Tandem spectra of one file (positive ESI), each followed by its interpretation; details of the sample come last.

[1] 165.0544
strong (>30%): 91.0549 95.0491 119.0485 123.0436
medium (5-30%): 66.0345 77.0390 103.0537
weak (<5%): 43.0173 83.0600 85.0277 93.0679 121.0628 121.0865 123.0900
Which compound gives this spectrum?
Peaks explained: 123.0436 C7H7O2+, 95.0491 C6H7O+, 91.0549 C7H7+. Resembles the [M+H-H2O]+ spectrum of Tropic acid (O=C(O)C(CO)c1ccccc1, m/z 149.0597); the precursor differs by +O. That gives C9H9O3+. Probably an extra oxygen (hydroxylated or oxidized form); the site is not known. Treat the relationship as a lead only. tR 1469 s.

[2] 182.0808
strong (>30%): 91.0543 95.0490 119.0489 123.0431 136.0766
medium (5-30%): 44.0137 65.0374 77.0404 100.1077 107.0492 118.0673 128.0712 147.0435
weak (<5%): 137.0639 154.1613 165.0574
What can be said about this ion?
C9H11NO3, seen as [M+H]+. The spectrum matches Tyrosine, NC(Cc1ccc(O)cc1)C(=O)O (MSI level 2). Belongs to Carboxylic acids and derivatives. tR 1469 s.

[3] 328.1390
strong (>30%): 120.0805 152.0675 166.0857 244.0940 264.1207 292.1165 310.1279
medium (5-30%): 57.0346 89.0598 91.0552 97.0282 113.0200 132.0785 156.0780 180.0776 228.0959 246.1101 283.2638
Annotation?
Fragment formulas: 310.1279 C15H20NO6+, 292.1165 C15H18NO5+, 166.0857 C9H12NO2+, 120.0805 C8H10N+. Ion C15H22NO7+, likely [M+H]+ of C15H21NO7; structure open. Class: Carboxylic acids and derivatives. tR 1474 s.

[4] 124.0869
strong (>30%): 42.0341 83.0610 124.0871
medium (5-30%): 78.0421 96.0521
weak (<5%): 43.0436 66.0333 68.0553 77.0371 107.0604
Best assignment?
Main product ions: 107.0604 C6H7N2+, 83.0610 C4H7N2+, 42.0341 C2H4N+. Composition C6H10N3+; not identified further. tR 1478 s.

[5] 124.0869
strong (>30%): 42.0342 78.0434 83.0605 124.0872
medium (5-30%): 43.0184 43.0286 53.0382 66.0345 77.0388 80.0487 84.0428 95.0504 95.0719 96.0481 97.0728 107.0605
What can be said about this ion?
Fragments: 83.0605 C4H7N2+, 42.0342 C2H4N+. Composition C6H10N3+; not identified further. tR 1481 s.

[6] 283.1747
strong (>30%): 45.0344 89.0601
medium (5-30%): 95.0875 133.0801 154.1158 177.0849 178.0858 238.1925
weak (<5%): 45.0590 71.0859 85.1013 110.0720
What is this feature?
No confident match or formula. tR 1484 s.

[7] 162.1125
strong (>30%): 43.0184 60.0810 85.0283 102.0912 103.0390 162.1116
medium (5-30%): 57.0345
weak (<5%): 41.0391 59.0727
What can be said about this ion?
Peaks explained: 103.0390 C4H7O3+, 102.0912 C5H12NO+, 85.0283 C4H5O2+, 60.0810 C3H10N+, 43.0184 C2H3O+, 41.0391 C3H5+. Composition C7H16NO3+; not identified further. Class: Organonitrogen compounds. tR 1486 s.

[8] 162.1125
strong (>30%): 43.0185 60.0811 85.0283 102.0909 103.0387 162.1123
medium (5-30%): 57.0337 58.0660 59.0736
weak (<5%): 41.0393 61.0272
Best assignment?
Fragments: 103.0387 C4H7O3+, 102.0909 C5H12NO+, 85.0283 C4H5O2+, 60.0811 C3H10N+, 57.0337 C3H5O+, 43.0185 C2H3O+. Composition C7H16NO3+; not identified further. Class: Organonitrogen compounds. tR 1488 s.

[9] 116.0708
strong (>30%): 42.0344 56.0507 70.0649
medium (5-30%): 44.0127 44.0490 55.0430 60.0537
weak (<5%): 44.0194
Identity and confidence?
Fragments: 70.0649 C4H8N+, 44.0490 C2H6N+, 42.0344 C2H4N+. Composition C5H10NO2+; not identified further. tR 1492 s.

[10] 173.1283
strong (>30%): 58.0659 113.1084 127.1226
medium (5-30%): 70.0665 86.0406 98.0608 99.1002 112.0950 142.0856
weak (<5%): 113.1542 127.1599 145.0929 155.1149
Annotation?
Fragment formulas: 142.0856 C7H12NO2+, 127.1226 C7H15N2+, 58.0659 C3H8N+. Ion C8H17N2O2+, likely [M+H]+ of C8H16N2O2; structure open. tR 1494 s.

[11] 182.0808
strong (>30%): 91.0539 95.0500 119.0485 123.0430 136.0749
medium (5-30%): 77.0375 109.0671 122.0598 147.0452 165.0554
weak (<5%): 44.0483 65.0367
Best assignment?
Fragment formulas: 136.0749 C8H10NO+, 119.0485 C8H7O+, 91.0539 C7H7+. [M+H]+, C9H11NO3, OC(=O)C(N)Cc1ccc(O)cc1, Tyrosine [level 2]. Belongs to Organic acids and derivatives > Carboxylic acids and derivatives. tR 1504 s.

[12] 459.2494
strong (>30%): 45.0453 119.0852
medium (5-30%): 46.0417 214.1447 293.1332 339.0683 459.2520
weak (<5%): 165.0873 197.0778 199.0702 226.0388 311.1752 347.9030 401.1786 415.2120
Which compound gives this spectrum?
Unassigned. tR 1511 s.

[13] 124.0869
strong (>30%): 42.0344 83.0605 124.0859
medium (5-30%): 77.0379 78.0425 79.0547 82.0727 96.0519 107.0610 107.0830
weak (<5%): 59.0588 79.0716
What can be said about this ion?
Composition C6H10N3+; not identified further. tR 1514 s.

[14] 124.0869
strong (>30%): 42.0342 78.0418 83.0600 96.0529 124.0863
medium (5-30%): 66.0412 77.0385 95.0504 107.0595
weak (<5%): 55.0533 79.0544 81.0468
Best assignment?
Peaks explained: 107.0595 C6H7N2+, 83.0600 C4H7N2+, 42.0342 C2H4N+. Composition C6H10N3+; not identified further. tR 1516 s.

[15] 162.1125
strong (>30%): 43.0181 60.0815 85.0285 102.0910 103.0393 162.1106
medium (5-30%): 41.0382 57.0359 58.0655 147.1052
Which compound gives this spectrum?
Assigned ions: 103.0393 C4H7O3+, 60.0815 C3H10N+. Composition C7H16NO3+; not identified further. Class: Organonitrogen compounds. tR 1519 s.

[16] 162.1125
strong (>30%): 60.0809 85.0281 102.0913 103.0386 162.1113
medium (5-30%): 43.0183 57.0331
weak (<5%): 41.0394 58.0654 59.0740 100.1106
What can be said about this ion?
Fragment formulas: 103.0386 C4H7O3+, 85.0281 C4H5O2+. Composition C7H16NO3+; not identified further. Class: Organonitrogen compounds. tR 1523 s.

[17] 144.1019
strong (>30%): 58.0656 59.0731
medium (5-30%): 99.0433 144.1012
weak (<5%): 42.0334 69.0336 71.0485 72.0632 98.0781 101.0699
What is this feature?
Composition C7H14NO2+; not identified further. tR 1525 s.

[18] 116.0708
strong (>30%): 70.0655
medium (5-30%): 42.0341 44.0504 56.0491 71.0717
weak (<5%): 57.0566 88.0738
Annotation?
Fragment formulas: 70.0655 C4H8N+, 56.0491 C3H6N+, 44.0504 C2H6N+, 42.0341 C2H4N+. Composition C5H10NO2+; not identified further. tR 1542 s.

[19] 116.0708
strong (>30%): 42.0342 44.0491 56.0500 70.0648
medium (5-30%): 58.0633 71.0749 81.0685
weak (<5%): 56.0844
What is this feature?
Composition C5H10NO2+; not identified further. tR 1544 s.

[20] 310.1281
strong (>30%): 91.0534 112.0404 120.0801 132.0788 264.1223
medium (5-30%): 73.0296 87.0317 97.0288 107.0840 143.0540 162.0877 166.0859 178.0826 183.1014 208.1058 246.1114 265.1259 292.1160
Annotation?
Peaks explained: 264.1223 C14H18NO4+, 120.0801 C8H10N+, 91.0534 C7H7+. Composition C15H20NO6+; not identified further. Class: Carboxylic acids and derivatives. tR 1547 s.

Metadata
Species: Homo sapiens
Mass spectrometer: 6545 Q-TOF LC/MS
Sample metadata: dose: 12 uL injection
Data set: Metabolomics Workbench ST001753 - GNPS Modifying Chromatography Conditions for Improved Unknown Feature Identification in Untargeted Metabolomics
